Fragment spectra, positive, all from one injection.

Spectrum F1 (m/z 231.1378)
96.0454 [1]
129.0703 [2] (C10H9+)
135.0458 [1]
143.0858 [1] (C11H11+ (C4H8O2 lost))
144.0936 [1]
145.1006 [1]
148.9766 [1]
149.0595 [1] (C9H9O2+ (C6H10 lost))
156.0932 [2] (C12H12+•)
157.1019 [4] (C12H13+ (C3H6O2 lost))
170.1089 [2] (C13H14+•)
171.0799 [1]
171.1162 [2]
171.9929 [1]
172.0881 [3] (C12H12O+•)
173.0961 [3] (C12H13O+ (C3H6O lost))
175.0747 [1]
185.1321 [1] (C14H17+ (CH2O2 lost))
187.1114 [5] (C13H15O+ (C2H4O lost))
188.1198 [2] (C13H16O+•)
189.1131 [1]
189.1277 [4] (C13H17O+ (C2H2O lost))
199.1120 [1] (C14H15O+ (CH4O lost))
201.0911 [16] (C13H13O2+ (C2H6 lost))
203.1080 [1] (C13H15O2+ (C2H4 lost))
213.1267 [3]
214.1881 [3]
216.1151 [6] (C14H16O2+•)
231.1378 [100] (C15H19O2+ precursor)
Annotation?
Ion formula C15H19O2+; adduct and structure open. Retention time: 9.2 min.

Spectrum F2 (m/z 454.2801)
79.0548 [26] (C6H7+)
81.0705 [16] (C6H9+)
91.0548 [17] (C7H7+)
93.0703 [17] (C7H9+)
95.0498 [15] (C6H7O+)
95.0861 [14] (C7H11+)
100.1128 [17]
105.0706 [18] (C8H9+)
107.0495 [14] (C7H7O+)
107.0859 [62] (C8H11+)
109.0652 [42] (C7H9O+)
111.0811 [31] (C7H11O+)
117.0701 [13] (C9H9+)
121.0649 [16] (C8H9O+)
123.0806 [32] (C8H11O+)
125.0601 [26] (C7H9O2+)
131.0858 [29] (C10H11+)
135.0807 [60] (C9H11O+)
147.0805 [21] (C10H11O+)
149.0961 [61] (C10H13O+)
151.0756 [56] (C9H11O2+)
153.0915 [13] (C9H13O2+)
159.0808 [14] (C11H11O+)
161.0966 [16] (C11H13O+)
169.0862 [100] (C9H13O3+)
173.0961 [20] (C12H13O+)
177.0912 [35] (C11H13O2+)
195.1018 [48] (C11H15O3+)
211.0951 [16]
213.1119 [48] (C11H17O4+)
245.1537 [25] (C16H21O2+)
329.1754 [14]
347.1850 [35]
383.2240 [19] (C24H31O4+ (H9NO3 lost))
401.2328 [65] (C24H33O5+ (2 H2O + NH3 lost))
419.2437 [49] (C24H35O6+ (H2O + NH3 lost))
What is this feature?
C24H40NO7+; most likely C24H36O7 as [M+NH4]+. No structure assigned. Retention time: 9.2 min.

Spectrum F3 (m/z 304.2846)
81.0704 [1]
85.1015 [1]
86.0606 [2] (C4H8NO+)
88.0763 [8] (C4H10NO+)
97.0652 [1]
109.1016 [1]
113.0602 [2] (C6H9O2+)
118.0866 [4] (C5H12NO2+)
122.0814 [12] (C4H12NO3+)
125.0600 [1]
135.1168 [1]
153.1274 [7] (C10H17O+)
159.1168 [1]
163.1121 [2]
177.1275 [3]
181.1223 [1]
187.1114 [2]
195.1379 [1]
205.1226 [7]
223.1328 [7]
227.1642 [1]
241.1435 [21]
242.2472 [1]
255.1591 [6]
256.2635 [35] (C16H34NO+ (CH4O2 lost))
286.2734 [2]
304.2846 [100] (C17H38NO3+ precursor)
Best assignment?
Ion formula C17H38NO3+; adduct and structure open. Retention time: 9.2 min.
Candidates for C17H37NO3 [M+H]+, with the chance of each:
  N,N-bis(2-hydroxyethyl)tridecan-1-amine oxide, CCCCCCCCCCCCC[N+]([O-])(CCO)CCO 0.39
  none of these 0.61

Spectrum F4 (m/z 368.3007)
89.0603 [100] (C4H9O2+)
100.1127 [3]
107.0706 [3]
113.1328 [4]
130.0866 [4]
133.0861 [60] (C6H13O3+)
151.0970 [4] (C6H15O4+)
157.1591 [4] (C10H21O+)
177.1122 [11] (C8H17O4+)
195.1233 [3]
198.1868 [2]
201.1853 [8] (C12H25O2+)
216.9824 [2]
239.1487 [22] (C10H23O6+)
245.2108 [5]
301.1802 [2]
307.2480 [3]
319.1548 [3]
319.1906 [3]
333.2059 [3]
351.2744 [39] (C18H39O6+ (NH3 lost))
Which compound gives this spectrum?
C18H42NO6+; most likely C18H38O6 as [M+NH4]+. No structure assigned. Class: Organooxygen compounds. Retention time: 9.3 min.
Candidates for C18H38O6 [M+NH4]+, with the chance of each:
  3,6,9,12,15-Pentaoxatricosan-1-ol, CCCCCCCCOCCOCCOCCOCCOCCO 0.13
  none of these 0.87

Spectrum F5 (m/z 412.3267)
83.0861 [4]
89.0603 [100] (C4H9O2+)
93.0707 [3]
95.0166 [3]
95.0497 [3]
95.0863 [4]
100.1126 [22]
105.0702 [3]
109.0653 [4]
113.1328 [4]
117.0919 [4]
119.0854 [4]
121.0656 [3]
123.0805 [4] (C8H11O+)
130.0871 [3]
133.0861 [50] (C6H13O3+)
135.0802 [3]
157.1590 [4] (C10H21O+)
161.0965 [4]
177.1125 [18] (C8H17O4+)
195.1225 [4]
201.1850 [14] (C12H25O2+)
215.1069 [5]
243.1392 [4]
245.2118 [5]
257.1524 [3]
276.8161 [9]
283.1742 [12]
331.1540 [4]
331.1905 [3]
335.1869 [5]
363.1797 [6]
365.7497 [9]
388.7650 [5]
394.2947 [5]
395.3009 [25] (C20H43O7+ (NH3 lost))
What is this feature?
Ion formula C20H46NO7+; adduct and structure open. Class: Organooxygen compounds. Retention time: 9.3 min.

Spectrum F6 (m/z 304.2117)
81.0705 [7] (C6H9+)
83.0497 [6] (C5H7O+)
93.0704 [4]
95.0860 [3]
97.0653 [3]
107.0858 [4] (C8H11+)
109.1015 [8] (C8H13+)
111.0444 [33] (C6H7O2+)
111.0807 [5] (C7H11O+)
115.0393 [5] (C5H7O3+)
121.1011 [4]
123.1171 [3]
131.0859 [3]
135.1169 [9] (C10H15+)
145.1012 [7] (C11H13+)
147.1170 [3]
149.0961 [3]
149.1326 [5] (C11H17+)
153.1274 [17] (C10H17O+)
159.1170 [4] (C12H15+)
163.1117 [28] (C11H15O+)
167.1431 [24] (C11H19O+)
173.0961 [6] (C12H13O+)
177.1275 [7] (C12H17O+)
181.1223 [37]
187.1116 [4]
191.1067 [44] (C12H15O2+)
195.1380 [14] (C12H19O2+)
205.1225 [9] (C13H17O2+ (C2H13NO3 lost))
209.1173 [22] (C12H17O3+ (C3H13NO2 lost))
223.1328 [18] (C13H19O3+ (C2H11NO2 lost))
227.1278 [100] (C12H19O4+ (C3H11NO lost))
230.1542 [3]
241.1434 [76] (C13H21O4+ (C2H9NO lost))
255.1591 [58] (C14H23O4+ (CH7NO lost))
256.2633 [5]
Identity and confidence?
C15H30NO5+; most likely C15H26O5 as [M+NH4]+. No structure assigned. Retention time: 9.5 min.

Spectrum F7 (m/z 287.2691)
81.0705 [2]
88.0763 [2]
111.0445 [6] (C6H7O2+)
145.1015 [2]
163.1114 [2]
167.1431 [5]
181.1222 [3]
191.1067 [4]
195.1380 [3]
223.1324 [4]
226.2166 [100] (C14H28NO+ (C2H7NO lost))
227.1257 [4]
241.1431 [9]
270.2426 [12] (C16H32NO2+ (NH3 lost))
287.2692 [22] (C16H35N2O2+ precursor)
Best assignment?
C16H35N2O2+; most likely C16H34N2O2 as [M+H]+. No structure assigned. Retention time: 9.5 min.

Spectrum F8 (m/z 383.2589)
83.0502 [2] (C5H7O+)
85.0655 [2] (C5H9O+)
95.0495 [2] (C6H7O+)
99.0442 [2] (C5H7O2+)
109.0650 [3] (C7H9O+)
109.1019 [2] (C8H13+)
112.9052 [2]
113.0977 [2]
119.0864 [3] (C9H11+)
121.0649 [3] (C8H9O+)
133.1015 [4] (C10H13+)
135.0806 [3] (C9H11O+)
137.0966 [2] (C9H13O+)
143.0867 [2] (C11H11+)
155.1065 [2] (C9H15O2+)
157.1014 [2] (C12H13+)
161.0963 [3] (C11H13O+)
163.1117 [3] (C11H15O+)
165.0903 [3]
173.0956 [3] (C12H13O+)
175.1140 [2]
177.0910 [3] (C11H13O2+)
196.8527 [2]
213.1269 [2]
217.1230 [3] (C14H17O2+)
281.1531 [2]
291.1565 [2]
365.1429 [3]
365.2477 [11] (C25H33O2+ (H2O lost))
365.3262 [3]
383.2597 [100] (C25H35O3+ precursor)
Which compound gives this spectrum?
Tentative composition C25H35O3+. Retention time: 9.6 min.

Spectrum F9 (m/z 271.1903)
81.0341 [22] (C5H5O+)
81.0705 [10] (C6H9+)
83.0861 [14] (C6H11+)
91.0547 [8] (C7H7+)
93.0705 [7] (C7H9+)
95.0496 [10] (C6H7O+)
95.0860 [8] (C7H11+)
97.0653 [5] (C6H9O+)
97.1015 [5] (C7H13+)
105.0702 [8] (C8H9+)
107.0859 [6] (C8H11+)
109.0650 [5] (C7H9O+)
109.1015 [6] (C8H13+)
111.0808 [8] (C7H11O+)
119.0858 [15] (C9H11+)
121.1015 [7] (C9H13+)
123.0805 [11] (C8H11O+)
129.0700 [4] (C10H9+)
131.0860 [4] (C10H11+)
133.1014 [8] (C10H13+)
137.0961 [7] (C9H13O+)
147.1170 [15] (C11H15+)
157.1015 [9] (C12H13+)
161.1325 [5] (C12H17+)
165.1275 [5] (C11H17O+)
175.1121 [11] (C12H15O+ (C3H12O3 lost))
175.1481 [27] (C13H19+ (C2H8O4 lost))
185.1324 [14] (C14H17+ (CH10O4 lost))
193.1224 [52] (C12H17O2+ (C3H10O2 lost))
193.1586 [13] (C13H21O+ (C2H6O3 lost))
203.1429 [15] (C14H19O+ (CH8O3 lost))
211.1120 [4]
221.1537 [100] (C14H21O2+ (CH6O2 lost))
239.1641 [62] (C14H23O3+ (CH4O lost))
253.1183 [4]
257.1746 [22] (C14H25O4+ (CH2 lost))
What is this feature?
C15H27O4+; most likely C15H26O4 as [M+H]+. No structure assigned. Retention time: 9.6 min.

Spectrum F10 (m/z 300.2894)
81.0706 [11] (C6H9+)
83.0861 [5] (C6H11+)
84.8748 [4]
89.0603 [53]
93.0701 [6] (C7H9+)
95.0862 [13] (C7H11+)
104.0710 [15] (C4H10NO2+)
105.0703 [5] (C8H9+)
107.0858 [6] (C8H11+)
109.1016 [12] (C8H13+)
113.0966 [5] (C7H13O+)
118.1187 [5]
121.1015 [7] (C9H13+)
123.1169 [7] (C9H15+)
131.8311 [4]
133.0857 [23]
133.1020 [6] (C10H13+)
135.1171 [6] (C10H15+)
147.1170 [5] (C11H15+)
177.1126 [9]
191.1060 [9]
233.1541 [12]
251.1270 [7]
265.1834 [6]
265.2155 [8]
268.1919 [9]
282.9447 [5]
283.1751 [32]
283.2630 [13] (C18H35O2+ (NH3 lost))
300.2894 [100] (C18H38NO2+ precursor)
Which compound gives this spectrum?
Ion formula C18H38NO2+; adduct and structure open. Retention time: 9.6 min.

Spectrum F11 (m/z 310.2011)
121.0649 [4] (C8H9O+)
131.0856 [4]
137.0960 [2]
149.0962 [6] (C10H13O+)
163.1116 [2]
177.0917 [2]
191.1067 [9] (C12H15O2+)
193.1226 [2]
203.1065 [3]
219.1016 [6]
237.1122 [4]
247.1692 [9] (C16H23O2+ (CH5NO2 lost))
265.1798 [100] (C16H25O3+ (CH3NO lost))
275.1641 [13] (C17H23O3+ (H2O + NH3 lost))
293.1747 [17] (C17H25O4+ (NH3 lost))
310.2018 [6] (C17H28NO4+ precursor)
What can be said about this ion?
Ion formula C17H28NO4+; adduct and structure open. Retention time: 9.6 min.

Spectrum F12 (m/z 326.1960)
81.0707 [3]
83.0860 [3]
95.0167 [4]
95.0862 [8] (C7H11+)
97.0654 [8] (C6H9O+)
101.0237 [5] (C4H5O3+)
107.0863 [4]
109.1016 [4] (C8H13+)
111.0808 [100] (C7H11O+)
113.0966 [3]
119.0858 [6] (C9H11+)
121.1017 [6] (C9H13+)
123.1173 [4] (C9H15+)
125.0963 [6] (C8H13O+)
133.1016 [5] (C10H13+)
135.0806 [3]
137.0962 [6] (C9H13O+)
139.1120 [4]
147.0800 [3]
149.0237 [6] (C8H5O3+)
151.1124 [7] (C10H15O+)
161.0963 [7] (C11H13O+)
165.0912 [5] (C10H13O2+)
173.1329 [2]
179.1071 [18] (C11H15O2+)
181.1593 [3]
189.0909 [4]
189.1257 [3]
207.1018 [44] (C12H15O3+)
223.1337 [5] (C13H19O3+)
225.1121 [14] (C12H17O4+)
277.1442 [2]
281.1749 [3]
294.2057 [3]
309.1697 [12] (C17H25O5+ (NH3 lost))
326.1974 [13] (C17H28NO5+ precursor)
Which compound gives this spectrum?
Tentative composition C17H28NO5+. Retention time: 9.7 min.

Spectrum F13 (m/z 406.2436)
83.0497 [3]
97.0654 [3]
100.1127 [4]
111.0444 [14] (C6H7O2+)
115.0758 [9] (C6H11O2+)
129.0548 [11] (C6H9O3+)
143.0703 [11] (C7H11O3+)
161.0809 [13] (C7H13O4+)
229.1435 [100] (C12H21O4+)
Which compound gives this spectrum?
C19H36NO8+; most likely C19H32O8 as [M+NH4]+. No structure assigned. Retention time: 9.7 min.
Candidates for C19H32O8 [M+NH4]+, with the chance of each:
  COC(=O)CCCCC(=O)OCC(C)(C)COC(=O)CCCCC(=O)OC (in silico) 0.12
  none of these 0.88

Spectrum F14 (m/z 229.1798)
79.0547 [4] (C6H7+)
81.0705 [37] (C6H9+)
83.0862 [28] (C6H11+)
87.0810 [4]
93.0704 [11] (C7H9+)
95.0860 [93] (C7H11+)
97.0656 [5] (C6H9O+)
97.1015 [6] (C7H13+)
105.0701 [9] (C8H9+)
107.0859 [5] (C8H11+)
109.1016 [35] (C8H13+)
111.0809 [3]
111.1172 [8] (C8H15+)
112.0874 [17]
119.0860 [8] (C9H11+)
121.1014 [26] (C9H13+)
127.1122 [3]
130.1592 [33]
133.1011 [11] (C10H13+ (C3H12O3 lost))
135.1174 [3]
143.1560 [3]
149.1324 [3]
151.1481 [42] (C11H19+ (C2H6O3 lost))
157.9364 [3]
161.0827 [5]
161.1326 [26] (C12H17+ (CH8O3 lost))
164.9639 [8]
169.1013 [4]
169.1583 [5] (C11H21O+ (C2H4O2 lost))
187.1115 [6]
197.0978 [4]
197.1532 [5]
201.1277 [5]
215.1644 [100] (C12H23O3+ (CH2 lost))
220.8726 [3]
224.0574 [3]
Best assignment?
C13H25O3+; most likely C13H24O3 as [M+H]+. No structure assigned. Class: Fatty Acyls. Retention time: 9.7 min.

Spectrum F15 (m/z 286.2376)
81.0705 [7] (C6H9+)
83.0861 [5] (C6H11+)
85.1018 [2]
93.0703 [3]
95.0860 [13] (C7H11+)
97.0652 [3]
97.1016 [5] (C7H13+)
107.0860 [5] (C8H11+)
109.1015 [11] (C8H13+)
111.0808 [2]
111.1171 [3]
121.1014 [9] (C9H13+)
123.1169 [3]
124.1123 [2]
135.1169 [10] (C10H15+)
138.1278 [4] (C9H16N+)
149.1324 [3]
152.1433 [6] (C10H18N+)
166.1591 [3]
191.1794 [13] (C14H23+ (C2H9NO3 lost))
201.1637 [4]
208.2061 [14] (C14H26N+ (C2H6O3 lost))
209.1900 [9] (C14H25O+ (C2H7NO2 lost))
218.1903 [2]
226.2164 [4]
236.2007 [4]
237.1847 [2]
251.2005 [8] (C16H27O2+ (H2O + NH3 lost))
254.2114 [100] (C15H28NO2+ (CH4O lost))
269.2106 [2]
What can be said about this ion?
Ion formula C16H32NO3+; adduct and structure open. Retention time: 9.7 min.

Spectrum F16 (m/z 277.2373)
85.1018 [24] (C6H13+)
89.0603 [100]
107.0707 [6] (C4H11O3+)
130.0864 [4]
133.0860 [19]
151.0966 [31] (C6H15O4+)
161.0961 [2]
What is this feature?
Ion formula C15H33O4+; adduct and structure open. Class: Organooxygen compounds. Retention time: 9.7 min.

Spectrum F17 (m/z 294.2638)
85.1018 [18] (C6H13+)
89.0603 [100]
107.0706 [7] (C4H11O3+)
130.0865 [4]
133.0861 [29]
151.0966 [85] (C6H15O4+)
215.2014 [3]
234.2047 [3]
262.1999 [7]
276.2321 [3]
277.2376 [24] (C15H33O4+ (NH3 lost))
Best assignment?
C15H36NO4+; most likely C15H32O4 as [M+NH4]+. No structure assigned. Class: Organooxygen compounds. Retention time: 9.8 min.
Candidates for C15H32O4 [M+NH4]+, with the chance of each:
  2-[2-(2-nonoxyethoxy)ethoxy]ethanol, CCCCCCCCCOCCOCCOCCO 0.45
  2-[2-[2-(7-methyloctoxy)ethoxy]ethoxy]ethanol, CC(C)CCCCCCOCCOCCOCCO 0.04
  none of these 0.51

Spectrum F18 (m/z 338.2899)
85.1018 [18] (C6H13+)
89.0603 [100]
107.0707 [7] (C4H11O3+)
127.1482 [2]
130.0863 [3]
133.0860 [46]
151.0966 [6] (C6H15O4+)
177.1122 [11]
195.1229 [46] (C8H19O5+)
215.2005 [6]
299.0627 [2]
321.2636 [51] (C17H37O5+ (NH3 lost))
Identity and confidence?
C17H40NO5+; most likely C17H36O5 as [M+NH4]+. No structure assigned. Class: Organooxygen compounds. Retention time: 9.8 min.
Candidates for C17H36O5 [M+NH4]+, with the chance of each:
  2-[2-[2-(2-nonoxyethoxy)ethoxy]ethoxy]ethanol, CCCCCCCCCOCCOCCOCCOCCO 0.34
  2-[2-[2-[2-(7-methyloctoxy)ethoxy]ethoxy]ethoxy]ethanol, CC(C)CCCCCCOCCOCCOCCOCCO 0.06
  none of these 0.60

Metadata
Acquired on: Q Exactive
This injection: run type: pooled QC; method: basic mobile phase
Title: 2D-DOM I
